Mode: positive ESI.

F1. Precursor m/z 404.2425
133.064 100 C9H9O+
163.075 84 C10H11O2+
105.070 61 C8H9+
107.049 52 C7H7O+
147.079 40
121.065 27 C8H9O+
91.055 22 C7H7+
263.163 21 C16H23O3+
145.064 19
119.085 17 C9H11+
159.078 15
239.100 13
210.069 11
131.050 9 C9H7O+
135.084 9
207.100 9
181.088 8
173.096 8 C12H13O+
75.044 8 C3H7O2+
103.050 8
109.066 7 C7H9O+
93.070 7 C7H9+
ID: Ion formula C23H34NO5+; adduct and structure open. It comes off at 395 s.

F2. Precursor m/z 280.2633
81.071 100 C6H9+
95.086 97 C7H11+
67.056 70
69.071 53
109.102 49 C8H13+
55.056 48
83.087 45 C6H11+
105.070 33 C8H9+
91.055 31 C7H7+
263.237 31 C18H31O+ (NH3 lost)
133.101 30 C10H13+
245.226 28 C18H29+ (H2O + NH3 lost)
97.102 26 C7H13+
121.101 25 C9H13+
93.071 25 C7H9+
79.055 22 C6H7+
107.086 22 C8H11+
119.086 21 C9H11+
280.261 18 precursor
149.023 15
123.117 15 C9H15+
147.116 14 C11H15+
ID: Ion formula C18H34NO+; adduct and structure open. Likely class: Fatty Acyls. It comes off at 398 s.

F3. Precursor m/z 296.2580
279.231 100 C18H31O2+ (NH3 lost)
95.086 59 C7H11+
81.071 50 C6H9+
121.101 35 C9H13+
93.070 34 C7H9+
79.056 32
107.088 32
67.056 29
71.051 26
261.217 25
109.101 25 C8H13+
243.208 20
135.117 20 C10H15+
296.259 16 precursor
123.118 16 C9H15+
145.100 14
233.228 14 C17H29+ (CH5NO2 lost)
147.115 13
119.086 13 C9H11+
69.073 13
237.221 13 C16H29O+ (C2H5NO lost)
83.088 12
ID: Ion formula C18H34NO2+; adduct and structure open. It comes off at 398 s.

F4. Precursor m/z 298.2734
95.085 100 C7H11+
81.071 97 C6H9+
263.237 89 C18H31O+ (H2O + NH3 lost)
280.263 65 C18H34NO+ (H2O lost)
245.226 65 C18H29+ (2 H2O + NH3 lost)
282.052 58
69.071 49 C5H9+
109.101 49 C8H13+
97.101 43 C7H13+
67.056 42
79.055 40 C6H7+
133.101 38 C10H13+
147.113 36
123.117 35 C9H15+
83.086 32 C6H11+
111.079 32
198.171 31
55.056 30
105.069 29
100.075 28 C5H10NO+
163.148 27 C12H19+
93.070 25 C7H9+
ID: Ion formula C18H36NO2+; adduct and structure open. It comes off at 398 s.

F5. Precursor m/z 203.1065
161.096 100 C11H13O+ (C2H2O lost)
146.072 46 C10H10O+•
131.049 40 C9H7O+ (C4H8O lost)
121.066 35
105.070 33 C8H9+ (C5H6O2 lost)
145.063 28
133.101 24 C10H13+ (C3H2O2 lost)
103.056 21
91.056 19
93.073 15
128.063 15 C10H8+•
77.039 15 C6H5+
129.067 14
115.054 13 C9H7+ (C4H8O2 lost)
127.056 13
143.082 11
141.073 10
133.066 10 C9H9O+ (C4H6O lost)
131.088 8
102.051 7
144.057 7
117.071 6
ID: Ion formula C13H15O2+; adduct and structure open. It comes off at 407 s.

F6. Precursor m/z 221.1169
161.096 100 C11H13O+ (C2H4O2 lost)
105.070 27 C8H9+
146.073 25 C10H10O+•
131.049 23 C9H7O+ (C4H10O2 lost)
145.065 16 C10H9O+ (C3H8O2 lost)
91.055 14 C7H7+
121.066 13 C8H9O+
221.116 12 precursor
133.101 12 C10H13+ (C3H4O3 lost)
77.040 9 C6H5+
133.067 8
117.070 6 C9H9+
160.091 6
128.062 6
115.056 6
79.056 6
179.109 5
93.070 4 C7H9+
159.075 4
141.073 4
103.051 3
143.092 3
ID: Ion formula C13H17O3+; adduct and structure open. It comes off at 407 s.

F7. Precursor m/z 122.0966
122.096 100 precursor
79.055 37 C6H7+ (C2H5N lost)
106.065 26 C7H8N+ (CH4 lost)
77.039 26 C6H5+ (C2H7N lost)
107.073 23 C7H9N+•
53.040 9 C4H5+ (C4H7N lost)
92.051 9
120.079 7
93.058 5 C6H7N+•
65.041 5
81.072 4
94.069 4
78.035 4 C5H4N+ (C3H8 lost)
51.025 4
66.048 4
80.051 4
43.058 2
89.041 2
80.060 2
42.043 2
ID: Ion C8H12N+, likely [M+H]+ of C8H11N; structure open. It comes off at 417 s.
Chance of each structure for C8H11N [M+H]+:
- 2,4,6-Trimethylpyridine, Cc1cc(C)nc(C)c1: 0.28
- 2,3,6-trimethylpyridine, Cc1ccc(C)c(C)n1: 0.06
- 2,3,5-Trimethylpyridine, Cc1cnc(C)c(C)c1: 0.04
- something else: 0.62

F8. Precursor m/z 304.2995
304.298 100 precursor
91.055 86 C7H7+
212.231 38
58.067 20
286.270 10
65.041 7
ID: Ion formula C21H38N+; adduct and structure open. It comes off at 418 s.

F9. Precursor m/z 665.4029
435.327 100 C30H43O2+
453.343 56
177.054 44
409.312 41 C28H41O2+
407.333 22 C29H43O+
195.065 21 C10H11O4+
201.166 15
665.402 14 precursor
389.320 12 C29H41+
427.320 11 C28H43O3+
145.028 11 C9H5O2+
189.166 10
425.343 10 C29H45O2+
159.117 8 C12H15+
203.180 8 C15H23+
135.115 7
187.148 6 C14H19+
119.088 6
133.103 6
647.398 6 C40H55O7+ (H2O lost)
199.152 6
213.160 5
ID: Ion C40H57O8+, likely [M+H]+ of C40H56O8; structure open. It comes off at 418 s.
Chance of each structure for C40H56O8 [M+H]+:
- 3-O-trans-Feruloyleuscaphic acid, COc1cc(C=CC(=O)OC2C(O)CC3(C)C(CCC4(C)C3CC=C3C5C(C(=O)O)(CCC(C)C5(C)O)CCC34C)C2(C)C)ccc1O: 0.08
- COc1cc(C=CC(=O)OCC2(C)C(O)CCC3(C)C2CCC2(C)C3CC=C3C4C(C(=O)O)(CCC(C)C4(C)O)CCC32C)ccc1O: 0.04
- something else: 0.88

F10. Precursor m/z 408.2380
133.065 100 C9H9O+
107.051 72
181.087 68 C10H13O3+
105.068 35
181.081 26
181.093 13
80.049 9 C5H6N+
135.083 6
109.105 5
ID: Ion formula C22H34NO6+; adduct and structure open. Another ion of the same compound would help confirm this. It comes off at 418 s.

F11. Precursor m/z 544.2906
291.102 100 C19H15O3+
323.128 95 C20H19O4+
137.059 31 C8H9O2+
161.058 27
425.193 20
260.086 16
259.077 13 C18H11O2+
292.114 11 C22H14N+
199.073 10
276.085 9 C14H14NO5+
393.175 9
295.135 9 C19H19O3+
231.078 8
263.108 5 C18H15O2+
248.078 5 C9H14NO7+
133.064 5
393.162 5
ID: Ion C30H42NO8+, likely [M+NH4]+ of C30H38O8; structure open. It comes off at 423 s.
Chance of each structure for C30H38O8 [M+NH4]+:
- COc1cc(C2Oc3c(OC)cc(C=CCOC(=O)CC(C)C)cc3C2COC(=O)CC(C)C)ccc1O: 0.49
- something else: 0.51

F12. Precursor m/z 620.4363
620.434 100 precursor
603.407 31 C32H59O10+ (NH3 lost)
277.215 22 C18H29O2+
603.427 14
89.061 12
133.086 12 C6H13O3+
321.252 11
177.113 10 C8H17O4+
322.266 10 C24H34+•
233.189 8 C16H25O+
491.288 7 C24H43O10+
320.261 6
209.116 5
319.245 5
318.228 4 C16H32NO5+
165.093 4
403.238 4
515.365 3 C31H49NO5+•
131.073 3
279.230 3 C18H31O2+
447.255 3
611.347 3
ID: Ion formula C32H62NO10+; adduct and structure open. It comes off at 428 s.

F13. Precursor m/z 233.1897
107.049 100 C7H7O+
135.080 33 C9H11O+ (C7H14 lost)
163.111 17 C11H15O+ (C5H10 lost)
77.039 13 C6H5+
79.056 9
121.065 9 C8H9O+
93.070 6 C7H9+
135.119 6
95.089 5
81.071 5 C6H9+
149.095 4 C10H13O+ (C6H12 lost)
91.055 4
67.056 4
149.136 4
107.089 3
121.101 3
119.088 3
ID: Ion formula C16H25O+; adduct and structure open. It comes off at 429 s.

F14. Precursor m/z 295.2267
179.144 100 C12H19O+
79.055 68 C6H7+
93.071 55 C7H9+
67.054 49 C5H7+
91.055 43 C7H7+
277.216 43 C18H29O2+ (H2O lost)
135.118 40 C10H15+
81.071 36 C6H9+
95.087 35 C7H11+
107.087 32 C8H11+
105.070 29 C8H9+
121.100 25
71.085 22 C5H11+
99.080 20 C6H11O+
95.051 18
107.049 18 C7H7O+
133.100 17 C10H13+
151.112 17 C10H15O+
161.132 17 C12H17+
109.104 16
259.206 16 C18H27O+ (2 H2O lost)
43.058 15
ID: Ion C18H31O3+, likely [M+H]+ of C18H30O3; structure open. It comes off at 432 s.

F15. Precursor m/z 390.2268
133.064 100 C9H9O+
163.074 41
107.049 37 C7H7O+
373.186 27
105.070 27 C8H9+
147.081 24 C10H11O+
181.085 17 C10H13O3+
121.065 16 C8H9O+
145.064 12 C10H9O+
159.083 12
135.080 10 C9H11O+
119.084 9
173.078 8
91.054 8 C7H7+
165.090 8
223.136 7
277.121 6 C19H17O2+
93.069 4 C7H9+
119.049 4 C8H7O+
207.103 4
111.043 4
129.071 3
ID: Ion formula C22H32NO5+; adduct and structure open. It comes off at 434 s.

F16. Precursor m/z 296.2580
169.122 100 C10H17O2+
279.233 81 C18H31O2+ (NH3 lost)
81.070 77 C6H9+
95.086 71 C7H11+
57.072 66
67.056 64
127.112 60 C8H15O+
109.102 41 C8H13+
93.070 38 C7H9+
135.117 35 C10H15+
261.221 28 C18H29O+ (H2O + NH3 lost)
79.055 28 C6H7+
296.258 24 precursor
121.101 24 C9H13+
107.086 23 C8H11+
123.116 18 C9H15+
91.055 17 C7H7+
233.229 16
69.071 15
83.087 15
119.085 15 C9H11+
153.128 13 C10H17O+
ID: Ion formula C18H34NO2+; adduct and structure open. It comes off at 436 s.

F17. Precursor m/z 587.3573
177.127 100 C12H17O+ (*Cc1cc(C)c(O)c(C(C)(C)C)c1)
263.165 60 C16H23O3+ (*CCOC(=O)CCc1cc(C)c(O)c(C(C)(C)C)c1)
207.099 51
121.063 13
87.046 12
167.114 9
105.071 7
195.134 6
421.295 6
180.146 6
163.076 5 C10H11O2+
147.085 3
ID: Level 2: C34H50O8 | [M+H]+ | Cc1cc(CCC(=O)OCCOCCOCCOC(=O)CCc2cc(C)c(O)c(C(C)(C)C)c2)cc(C(C)(C)C)c1O. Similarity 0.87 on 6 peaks. It comes off at 437 s.

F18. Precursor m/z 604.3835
263.164 100 C16H23O3+
604.383 75 precursor
177.128 74 C12H17O+
207.102 67 C12H15O3+
475.228 28
87.046 15
163.073 13
121.064 9 C8H9O+
531.287 8
219.135 7
ID: [M+NH4]+ of C34H50O8: Cc1cc(CCC(=O)OCCOCCOCCOC(=O)CCc2cc(C)c(O)c(C(C)(C)C)c2)cc(C(C)(C)C)c1O, or an isomer much like it. It comes off at 437 s.
Chance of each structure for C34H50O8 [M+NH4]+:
- Cc1cc(CCC(=O)OCCOCCOCCOC(=O)CCc2cc(C)c(O)c(C(C)(C)C)c2)cc(C(C)(C)C)c1O: 0.40
- Cc1cc(O)c(C(C)(C)C)cc1CCC(=O)OCCOCCOCCOC(=O)CCc1cc(C(C)(C)C)c(O)cc1C: 0.05
- something else: 0.55

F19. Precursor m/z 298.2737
95.086 100 C7H11+
81.070 82 C6H9+
69.070 54 C5H9+
83.085 51 C6H11+
109.100 45
67.055 44 C5H7+
93.070 35 C7H9+
55.055 34 C4H7+
263.236 34 C18H31O+ (H2O + NH3 lost)
119.084 27
97.101 27 C7H13+
245.222 26
79.054 26 C6H7+
91.054 25 C7H7+
57.071 23 C4H9+
105.069 23 C8H9+
161.133 21 C12H17+
121.100 21
107.085 20 C8H11+
133.100 19
113.097 18 C7H13O+
280.257 17
ID: Ion formula C18H36NO2+; adduct and structure open. It comes off at 439 s.

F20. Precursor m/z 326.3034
291.270 100 C20H35O+ (H2O + NH3 lost)
95.086 68 C7H11+
69.071 68
81.071 61 C6H9+
98.986 54
83.089 53
273.257 47 C20H33+ (2 H2O + NH3 lost)
97.101 39 C7H13+
109.102 36
67.055 35 C5H7+
55.057 34
93.071 33 C7H9+
91.055 33 C7H7+
133.100 31
310.143 30
119.085 28 C9H11+
105.072 28
161.135 22
149.132 21 C11H17+
121.101 20 C9H13+
79.055 17
151.144 16
ID: Ion formula C20H40NO2+; adduct and structure open. It comes off at 441 s.

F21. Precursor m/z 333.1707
195.065 100 C10H11O4+
177.054 45 C10H9O3+
223.097 15 C12H15O4+
121.062 5
205.091 5
91.056 5
81.030 3
149.056 3
ID: Ion formula C19H25O5+; adduct and structure open. It comes off at 447 s.

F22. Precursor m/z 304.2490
111.117 100 C8H15+
69.072 60
220.169 39 C14H22NO+ (C2H12O3 lost)
91.054 34 C7H7+
262.215 24
212.238 23 C14H30N+ (C2H4O4 lost)
185.113 11
94.068 10
43.057 9
199.170 8 C12H23O2+
55.057 7
41.042 6
262.242 6
58.070 5
ID: Ion formula C16H34NO4+; adduct and structure open. It comes off at 454 s.

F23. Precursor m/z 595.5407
280.262 100 C18H34NO+
298.272 55
263.237 49 C18H31O+
245.225 37 C18H29+
156.138 13 C9H18NO+
281.244 10
172.132 8 C9H18NO2+
109.101 7 C8H13+
179.176 7
155.106 6 C9H15O2+
95.086 6 C7H11+
139.111 5 C9H15O+
97.101 5 C7H13+
175.147 5 C13H19+
137.095 4
165.164 4
149.131 4
179.141 4
123.117 4
81.070 4
133.100 4
83.085 4
ID: Ion formula C36H71N2O4+; adduct and structure open. It comes off at 457 s.

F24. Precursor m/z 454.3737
437.347 100 C23H49O7+ (NH3 lost)
299.256 41
89.060 34 C4H9O2+
283.177 16 C12H27O7+
133.090 15
95.088 14
85.102 13 C6H13+
287.255 10
71.086 10 C5H11+
454.377 9 precursor
199.211 9
74.097 8
45.038 8
437.372 7
299.273 7
243.233 7 C15H31O2+
107.055 4
177.114 4
43.060 4
123.082 3
ID: Ion C23H52NO7+, likely [M+NH4]+ of C23H48O7; structure open. It comes off at 460 s.
Chance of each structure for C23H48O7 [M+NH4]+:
- CCCCCCCCCCCOCCOCCOCCOCCOCCOCCO: 0.23
- something else: 0.77

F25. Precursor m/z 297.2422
183.139 100 C11H19O2+
95.085 20 C7H11+
81.070 18 C6H9+
67.056 17
251.236 17 C17H31O+ (CH2O2 lost)
169.159 14 C11H21O+
109.101 13 C8H13+
79.054 11 C6H7+
93.069 9 C7H9+
279.231 9 C18H31O2+ (H2O lost)
57.071 8 C4H9+
69.070 8 C5H9+
55.056 8
71.086 8 C5H11+
141.125 7
107.085 7 C8H11+
71.015 6
145.102 5 C11H13+
281.051 5
135.116 5 C10H15+
113.058 5
57.035 5
ID: Ion formula C18H33O3+; adduct and structure open. It comes off at 460 s.

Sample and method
Source given for the study: unidentified soil organisms
Acquired on: TripleTOF 5600
Study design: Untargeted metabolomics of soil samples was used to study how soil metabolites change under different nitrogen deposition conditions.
Method: positive mode, TripleTOF 5600
Material: soil
Project: Nitrogen deposition soil samples
